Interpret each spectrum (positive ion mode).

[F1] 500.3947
# major [>25%]
57.0701 [C4H9+] 69.0699 [C5H9+] 71.0855 [C5H11+] 81.0698 [C6H9+] 83.0854 [C6H11+] 85.1011 [C6H13+] 87.0440 [C4H7O2+] 95.0854 [C7H11+] 97.0647 [C6H9O+] 97.1011 [C7H13+] 99.0439 [C5H7O2+] 109.1011 [C8H13+] 123.0804 [C8H11O+] 125.0596 [C7H9O2+] 125.0959 [C8H13O+] 191.1066 [C12H15O2+] 227.1273 [C12H19O4+] 239.2368 [C16H31O+] 313.2733 [C19H37O3+] 325.2729 [C20H37O3+]
# minor [<25%]
67.0541 [C5H7+] 95.0490 [C6H7O+] 143.0704 [C7H11O3+] 189.1125 [C9H17O4+] 209.1166 [C12H17O3+] 245.1378 [C12H21O5+] 481.3491 483.3670 [C28H51O6+ (NH3 lost)]
Call: Ion formula probably C28H54NO6+. Estimated probability 0.62. Elutes at 8.5 min.

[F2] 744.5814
# major [>25%]
71.0855 [C5H11+] 89.0596 [C4H9O2+] 133.0858 [C6H13O3+]
# minor [<25%]
57.0701 [C4H9+] 69.0700 [C5H9+] 73.0648 [C4H9O+] 81.0699 83.0854 [C6H11+] 85.1011 [C6H13+] 87.0440 [C4H7O2+] 90.0628 95.0855 97.1010 [C7H13+] 99.1167 107.0699 111.1167 117.0908 [C6H13O2+] 130.0862 131.0705 161.1171 177.1119 [C8H17O4+] 189.1121 221.1379 [C10H21O5+] 227.1264 313.3095 [C20H41O2+] 357.3357 727.5568 [C38H79O12+ (NH3 lost)] 744.5781 [precursor]
Call: Ion C38H82NO12+, likely [M+NH4]+ of C38H78O12; structure open. Class: Organooxygen compounds. Estimated probability 0.99. Elutes at 8.6 min.
Possible structures for C38H78O12 [M+NH4]+ (probability): CCCCCCCCCCCCCCCCOCCOCCOCCOCCOCCOCCOCCOCCOCCOCCOCCO 0.44; not listed 0.56

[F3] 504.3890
# major [>25%]
57.0701 [C4H9+] 83.0854 [C6H11+] 89.0596 175.0963 [C8H15O4+] 213.1118 [C11H17O4+] 231.1222 [C11H19O5+] 313.2733 [C19H37O3+] 469.3517 [C27H49O6+ (H2O + NH3 lost)]
# minor [<25%]
55.0544 [C4H7+] 69.0700 [C5H9+] 71.0855 [C5H11+] 81.0698 [C6H9+] 85.1011 [C6H13+] 93.0696 [C7H9+] 95.0854 [C7H11+] 97.1011 [C7H13+] 109.1012 [C8H13+] 111.0803 [C7H11O+] 123.1165 [C9H15+] 129.0907 [C7H13O2+] 133.0859 157.0857 [C8H13O3+] 167.0550 [C5H11O6+] 177.1118 299.0620 300.0618 314.2766 470.3554
Call: Ion C27H54NO7+, likely [M+NH4]+ of C27H50O7; structure open. Estimated probability 0.99. Elutes at 8.4 min.

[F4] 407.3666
# major [>25%]
81.0698 [C6H9+] 95.0854 [C7H11+] 109.1011 [C8H13+] 121.1010 [C9H13+] 123.1168 [C9H15+] 189.1635 [C14H21+] 203.1789 [C15H23+] 389.2812 407.3668 [precursor]
# minor [<25%]
57.0701 [C4H9+] 69.0699 [C5H9+] 83.0855 [C6H11+] 107.0853 [C8H11+] 119.0856 [C9H11+] 133.1010 [C10H13+] 135.1167 [C10H15+] 137.1323 [C10H17+] 145.1010 [C11H13+] 147.1166 [C11H15+] 149.1323 [C11H17+] 159.1167 [C12H15+] 161.1321 [C12H17+] 163.1481 [C12H19+] 175.1481 [C13H19+] 177.1638 [C13H21+] 187.1482 [C14H19+] 201.1635 [C15H21+] 217.1952 [C16H25+]
Call: The ion is C30H47+. Estimated probability 0.97. Elutes at 8.7 min.

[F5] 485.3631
# major [>25%]
81.0698 [C6H9+] 83.0854 [C6H11+] 95.0854 [C7H11+] 109.1011 [C8H13+] 123.1166 [C9H15+] 137.1324 [C10H17+] 425.3420
# minor [<25%]
57.0702 [C4H9+] 69.0698 [C5H9+] 71.0856 93.0700 [C7H9+] 97.1011 [C7H13+] 107.0853 [C8H11+] 121.1010 [C9H13+] 133.1009 [C10H13+] 135.1167 [C10H15+] 147.1169 [C11H15+] 149.1324 [C11H17+] 161.1320 [C12H17+] 173.1315 [C13H17+] 179.1795 [C13H23+] 191.1799 201.1637 [C15H21+] 207.1377 [C13H19O2+] 233.1534 [C15H21O2+] 245.1531 [C16H21O2+] 247.1686 [C16H23O2+] 426.3449
Call: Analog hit: Betulinic Acid | C=C(C)C1CCC2(C(=O)O)CCC3(C)C(CCC4C5(C)CCC(O)C(C)(C)C5CCC43C)C12 | [M+H-H2O]+ | delta +46.0055 | +CH2O2. That gives C31H49O4+. Treat the relationship as a lead only. Elutes at 8.4 min.

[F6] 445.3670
# major [>25%]
191.1065 [C12H15O2+] 427.3565 [C29H47O2+ (H2O lost)]
# minor [<25%]
57.0701 [C4H9+] 69.0699 [C5H9+] 71.0855 [C5H11+] 81.0698 [C6H9+] 83.0854 [C6H11+] 85.1011 [C6H13+] 93.0697 [C7H9+] 95.0490 [C6H7O+] 95.0854 [C7H11+] 97.1011 [C7H13+] 107.0855 [C8H11+] 109.1011 [C8H13+] 119.0850 [C9H11+] 121.1009 [C9H13+] 123.1167 [C9H15+] 133.1010 [C10H13+] 135.1163 [C10H15+] 137.1319 [C10H17+] 147.1167 [C11H15+] 149.1320 [C11H17+] 173.0961 [C12H13O+] 175.1115 [C12H15O+] 188.1279 287.2003 [C19H27O2+] 409.3470 [C29H45O+ (2 H2O lost)] 428.3602
Call: Ion C29H49O3+, likely [M+H]+ of C29H48O3; structure open. Estimated probability 0.96. Elutes at 8.5 min.

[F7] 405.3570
# major [>25%]
57.0701 [C4H9+] 71.0855 [C5H11+] 89.0596 133.0858 195.1226 [C8H19O5+]
# minor [<25%]
69.0698 73.0647 81.0698 83.0854 [C6H11+] 85.1011 [C6H13+] 87.0439 90.0628 95.0855 97.1011 [C7H13+] 99.1167 107.0702 [C4H11O3+] 109.1012 111.1167 130.0862 151.0963 [C6H15O4+] 177.1118 283.2625 405.3580 [precursor]
Call: Ion C23H49O5+, likely [M+H]+ of C23H48O5; structure open. Estimated probability 0.99. Elutes at 8.5 min.
Possible structures for C23H48O5 [M+H]+ (probability): 2-[2-[2-(2-pentadecoxyethoxy)ethoxy]ethoxy]ethanol, CCCCCCCCCCCCCCCOCCOCCOCCOCCO 0.30; CC(C)CCCC(C)CCCC(C)CCOCCOCCOCCOCCO 0.04; not listed 0.66

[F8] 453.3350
# major [>25%]
81.0698 [C6H9+] 95.0854 [C7H11+] 107.0854 [C8H11+] 109.1011 [C8H13+] 121.1010 [C9H13+] 135.1167 [C10H15+] 179.1064 185.1322 191.1793 [C14H23+] 203.1428 [C14H19O+] 203.1793 [C15H23+] 435.3251 453.3332 [precursor]
# minor [<25%]
69.0699 [C5H9+] 83.0854 [C6H11+] 123.1166 [C9H15+] 133.1011 [C10H13+] 137.1323 [C10H17+] 147.1165 [C11H15+] 149.1322 [C11H17+] 161.1322 [C12H17+] 187.1479 [C14H19+] 189.1271 [C13H17O+] 189.1633 [C14H21+] 217.1944 [C16H25+] 263.1635 [C16H23O3+] 375.3044 393.3146
Call: Level 3: related to the [M+H-H2O]+ ion of Ursolic acid, CC1CCC2(C(=O)O)CCC3(C)C(=CCC4C5(C)CCC(O)C(C)(C)C5CCC43C)C2C1C, with +O -H2 (+13.9793 Da). Ion formula C30H45O3+. Probably CH2 oxidized to a carbonyl; the site is not known. The link is tentative. Elutes at 8.4 min.

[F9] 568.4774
# major [>25%]
71.0855 [C5H11+] 89.0596 133.0858
# minor [<25%]
57.0701 [C4H9+] 69.0699 [C5H9+] 73.0647 [C4H9O+] 81.0698 83.0854 [C6H11+] 85.1011 [C6H13+] 87.0440 [C4H7O2+] 90.0630 95.0855 97.1011 [C7H13+] 99.1167 107.0702 109.1012 111.1166 [C8H15+] 117.0908 [C6H13O2+] 130.0862 177.1119 221.1380 239.1486 283.1750 313.3094 327.2009 [C14H31O8+] 357.3363 551.4518 [C30H63O8+ (NH3 lost)] 552.4582
Call: The ion is C30H66NO8+. Class: Organooxygen compounds. Estimated probability 1.00. Elutes at 8.8 min.

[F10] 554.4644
# major [>25%]
57.0701 [C4H9+] 71.0855 [C5H11+] 89.0596 133.0858
# minor [<25%]
69.0698 [C5H9+] 73.0648 [C4H9O+] 81.0698 [C6H9+] 83.0853 [C6H11+] 85.1011 [C6H13+] 87.0441 [C4H7O2+] 95.0855 [C7H11+] 97.1011 [C7H13+] 99.1168 107.0703 107.0855 109.1010 [C8H13+] 111.0802 117.0906 130.0861 177.1120 209.1170 221.1368 239.1486 283.1745 327.2011 [C14H31O8+] 343.3198 537.4374 538.4380
Call: The ion is C29H64NO8+. Estimated probability 1.00. Elutes at 8.4 min.

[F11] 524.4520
# major [>25%]
57.0701 [C4H9+] 71.0855 [C5H11+] 89.0596 133.0858 507.4253 [C28H59O7+ (NH3 lost)]
# minor [<25%]
55.0545 59.0494 [C3H7O+] 69.0699 [C5H9+] 73.0647 [C4H9O+] 81.0699 [C6H9+] 83.0855 [C6H11+] 85.1011 [C6H13+] 87.0440 95.0853 [C7H11+] 97.1011 [C7H13+] 99.1168 107.0700 109.1011 111.1166 117.0907 121.1009 130.0863 177.1121 195.1226 283.1748 [C12H27O7+] 313.3089 357.3352 508.4271
Call: Ion C28H62NO7+, likely [M+NH4]+ of C28H58O7; structure open. Estimated probability 0.99. Elutes at 8.8 min.
Possible structures for C28H58O7 [M+NH4]+ (probability): CCCCCCCCCCCCCCCCOCCOCCOCCOCCOCCOCCO 0.49; not listed 0.51

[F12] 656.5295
# major [>25%]
71.0855 [C5H11+] 89.0596 133.0858
# minor [<25%]
57.0701 [C4H9+] 59.0494 [C3H7O+] 69.0698 [C5H9+] 73.0648 [C4H9O+] 81.0698 [C6H9+] 83.0854 [C6H11+] 85.1011 [C6H13+] 87.0440 [C4H7O2+] 95.0854 [C7H11+] 97.1011 [C7H13+] 99.1166 107.0703 109.1013 111.1167 [C8H15+] 117.0908 [C6H13O2+] 125.0958 130.0861 139.0746 177.1120 221.1378 313.3102 [C20H41O2+] 357.3365 [C22H45O3+] 415.2529 639.5073 656.5300 [precursor]
Call: The ion is C34H74NO10+. Class: Organooxygen compounds. Estimated probability 1.00. Elutes at 8.7 min.

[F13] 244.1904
# major [>25%]
69.0699 [C5H9+] 81.0698 [C6H9+] 83.0854 [C6H11+] 95.0854 [C7H11+] 97.1010 [C7H13+] 107.0853 [C8H11+] 121.1010 [C9H13+] 163.1478 [C12H19+ (CH7NO3 lost)] 181.1584 [C12H21O+ (CH5NO2 lost)] 226.1797 [C13H24NO2+ (H2O lost)]
# minor [<25%]
55.0545 [C4H7+] 57.0701 [C4H9+] 67.0543 [C5H7+] 71.0854 [C5H11+] 85.0646 [C5H9O+] 93.0697 [C7H9+] 97.0647 [C6H9O+] 99.0804 [C6H11O+] 109.1010 [C8H13+] 111.0802 [C7H11O+] 111.1167 [C8H15+] 125.0959 [C8H13O+] 173.1322 [C13H17+ (H9NO3 lost)] 180.1743 [C12H22N+ (CH2O2 + H2O lost)] 198.1850 [C12H24NO+ (CH2O2 lost)] 209.1537 [C13H21O2+ (H2O + NH3 lost)] 227.1636 [C13H23O3+ (NH3 lost)] 244.1886 [precursor]
Call: The ion is C13H26NO3+. Estimated probability 1.00. Elutes at 8.5 min.

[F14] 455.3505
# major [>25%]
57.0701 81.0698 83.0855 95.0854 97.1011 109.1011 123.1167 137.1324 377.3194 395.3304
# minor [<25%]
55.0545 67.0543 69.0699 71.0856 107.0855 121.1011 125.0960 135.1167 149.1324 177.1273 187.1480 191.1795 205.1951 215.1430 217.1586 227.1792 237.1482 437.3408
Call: Unknown. Elutes at 8.7 min.

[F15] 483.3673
# major [>25%]
57.0701 [C4H9+] 71.0855 [C5H11+] 83.0854 [C6H11+] 97.1011 [C7H13+] 125.0959 [C8H13O+] 189.1119 [C9H17O4+] 483.3687 [precursor]
# minor [<25%]
55.0545 [C4H7+] 67.0543 [C5H7+] 69.0335 [C4H5O+] 69.0699 [C5H9+] 79.0541 [C6H7+] 81.0698 [C6H9+] 85.1011 [C6H13+] 89.0596 93.0698 [C7H9+] 95.0854 [C7H11+] 107.0854 [C8H11+] 109.1010 [C8H13+] 123.1166 [C9H15+] 126.0992 135.0802 [C9H11O+] 137.1323 [C10H17+] 143.1066 [C8H15O2+] 153.0908 [C9H13O2+] 171.1014 [C9H15O3+] 227.1274 [C12H19O4+] 239.2367 [C16H31O+]
Call: Ion formula probably C28H51O6+. May be an in-source fragment. Estimated probability 0.68. Elutes at 8.5 min.

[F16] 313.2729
# major [>25%]
57.0701 [C4H9+] 71.0855 [C5H11+] 313.2737 [precursor]
# minor [<25%]
55.0545 [C4H7+] 57.0337 [C3H5O+] 67.0543 [C5H7+] 69.0699 [C5H9+] 71.0491 72.0888 81.0698 [C6H9+] 83.0854 [C6H11+] 85.1011 [C6H13+] 89.0595 91.0542 [C7H7+] 95.0854 [C7H11+] 97.1012 [C7H13+] 103.0752 [C5H11O2+] 109.1011 [C8H13+] 111.0803 111.1165 [C8H15+] 121.1009 123.1166 [C9H15+] 127.1120 137.1326 [C10H17+] 149.0233 239.2368 [C16H31O+ (C3H6O2 lost)] 257.2479 [C16H33O2+ (C3H4O lost)] 298.2741
Call: The ion is C19H37O3+. Estimated probability 1.00. Elutes at 8.5 min.

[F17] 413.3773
# major [>25%]
81.0698 [C6H9+] 95.0854 [C7H11+] 159.1166 [C12H15+] 395.3668 [C29H47+ (H2O lost)] 413.3777 [precursor]
# minor [<25%]
57.0701 [C4H9+] 69.0699 [C5H9+] 71.0855 [C5H11+] 83.0854 [C6H11+] 85.1010 [C6H13+] 97.1010 [C7H13+] 105.0698 [C8H9+] 107.0854 [C8H11+] 109.1011 [C8H13+] 121.1010 [C9H13+] 123.1166 [C9H15+] 133.1010 [C10H13+] 135.1167 [C10H15+] 145.1009 [C11H13+] 147.1166 [C11H15+] 149.1323 [C11H17+] 161.1323 [C12H17+] 173.1322 [C13H17+] 187.1478 [C14H19+] 201.1635 [C15H21+] 213.1635 [C16H21+] 255.2105 [C19H27+] 396.3701
Call: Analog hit: 7alpha-Hydroxycholesterol | CC(C)CCCC(C)C1CCC2C3C(O)C=C4CC(O)CCC4(C)C3CCC12C | [M+H-H2O]+ | delta +28.0313 | +C2H4. That gives C29H49O+. Elutes at 8.7 min.

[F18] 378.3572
# major [>25%]
71.0855 [C5H11+] 89.0596 133.0859 151.0963 [C6H15O4+]
# minor [<25%]
57.0701 [C4H9+] 69.0699 [C5H9+] 81.0697 [C6H9+] 83.0855 [C6H11+] 85.1011 [C6H13+] 93.0699 [C7H9+] 95.0855 [C7H11+] 97.1012 [C7H13+] 107.0701 [C4H11O3+] 107.0854 [C8H11+] 109.1011 [C8H13+] 111.1167 121.1013 [C9H13+] 123.1166 130.0862 133.1010 [C10H13+] 135.1168 [C10H15+] 152.0998 161.0962 179.1065 337.1044 338.3416 361.2497 361.3325
Call: Ion C21H48NO4+, likely [M+NH4]+ of C21H44O4; structure open. Class: Organooxygen compounds. Estimated probability 0.97. Elutes at 8.5 min.
Possible structures for C21H44O4 [M+NH4]+ (probability): 2-[2-(2-pentadecoxyethoxy)ethoxy]ethanol, CCCCCCCCCCCCCCCOCCOCCOCCO 0.30; not listed 0.70

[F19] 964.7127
# major [>25%]
89.0596 [C4H9O2+] 133.0858 [C6H13O3+]
# minor [<25%]
69.0699 71.0855 [C5H11+] 73.0283 73.0647 [C4H9O+] 83.0854 [C6H11+] 85.1011 [C6H13+] 87.0440 [C4H7O2+] 95.0854 97.1011 [C7H13+] 99.1168 107.0703 107.0855 111.1168 [C8H15+] 113.0595 117.0910 [C6H13O2+] 130.0861 131.0703 [C6H11O3+] 161.1171 [C8H17O3+] 175.0963 [C8H15O4+] 177.1120 [C8H17O4+] 221.1373 [C10H21O5+] 283.1750 313.3088 [C20H41O2+] 357.3340 947.6853 964.7003
Call: Ion C48H102NO17+, likely [M+NH4]+ of C48H98O17; structure open. Estimated probability 0.97. Elutes at 8.5 min.
Possible structures for C48H98O17 [M+NH4]+ (probability): CCCCCCCCCCCCCCCCOCCOCCOCCOCCOCCOCCOCCOCCOCCOCCOCCOCCOCCOCCOCCOCCO 0.30; not listed 0.70

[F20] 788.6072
# major [>25%]
71.0855 [C5H11+] 89.0596 [C4H9O2+] 133.0858 [C6H13O3+]
# minor [<25%]
55.0545 57.0701 [C4H9+] 69.0699 73.0647 [C4H9O+] 83.0855 [C6H11+] 85.1011 [C6H13+] 87.0440 [C4H7O2+] 90.0629 95.0855 97.1011 [C7H13+] 99.1167 107.0702 111.1168 117.0909 [C6H13O2+] 130.0861 131.0700 161.1169 177.1119 [C8H17O4+] 184.0731 221.1379 [C10H21O5+] 283.1747 313.3094 [C20H41O2+] 357.3361 771.5849 788.6038 [precursor]
Call: Ion C40H86NO13+, likely [M+NH4]+ of C40H82O13; structure open. Estimated probability 0.98. Elutes at 8.6 min.
Possible structures for C40H82O13 [M+NH4]+ (probability): CCCCCCCCCCCCCCCCOCCOCCOCCOCCOCCOCCOCCOCCOCCOCCOCCOCCO 0.30; not listed 0.70

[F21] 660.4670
# major [>25%]
97.1011 [C7H13+] 125.0960 [C8H13O+] 189.1119 [C9H17O4+] 227.1275 [C12H19O4+] 397.2215 415.2317 [C21H35O8+] 455.3336 625.4293 [C35H61O9+ (H2O + NH3 lost)]
# minor [<25%]
55.0545 [C4H7+] 57.0701 [C4H9+] 67.0543 [C5H7+] 71.0854 [C5H11+] 81.0698 [C6H9+] 83.0854 [C6H11+] 93.0699 [C7H9+] 95.0854 [C7H11+] 107.0854 [C8H11+] 109.1009 [C8H13+] 123.0802 [C8H11O+] 135.0805 [C9H11O+] 153.0905 [C9H13O2+] 171.1015 [C9H15O3+] 228.1310 245.1373 [C12H21O5+] 313.2732 [C19H37O3+] 333.1662 483.3676 [C28H51O6+] 626.4338
Call: Ion C35H66NO10+, likely [M+NH4]+ of C35H62O10; structure open. Estimated probability 0.98. Elutes at 8.6 min.

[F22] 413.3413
# major [>25%]
81.0698 [C6H9+] 95.0854 [C7H11+] 121.1010 [C9H13+] 135.1167 [C10H15+] 163.1479 [C12H19+] 275.2730 [C20H35+] 413.3400 [precursor]
# minor [<25%]
57.0701 [C4H9+] 67.0543 [C5H7+] 69.0699 [C5H9+] 71.0855 [C5H11+] 83.0854 [C6H11+] 85.1011 [C6H13+] 93.0698 [C7H9+] 97.1011 [C7H13+] 107.0854 [C8H11+] 109.1011 [C8H13+] 111.1167 [C8H15+] 123.1166 [C9H15+] 133.1011 [C10H13+] 136.1200 137.1323 [C10H17+] 149.1322 [C11H17+] 177.1636 [C13H21+] 191.1792 [C14H23+] 276.2764 385.3460 [C27H45O+ (CO lost)] 395.3694
Call: The ion is C28H45O2+. Estimated probability 0.96. Elutes at 8.8 min.

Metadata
Source given for the study: built environment
Mass spectrometer: Q Exactive
Sample metadata: material: metal surface swab; setting: teaching building; method: C18 positive ESI Q Exactive Plus; extract: 50% ethanol; surface location: elevator_callButton
Dataset: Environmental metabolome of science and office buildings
Keywords: built environment
Repository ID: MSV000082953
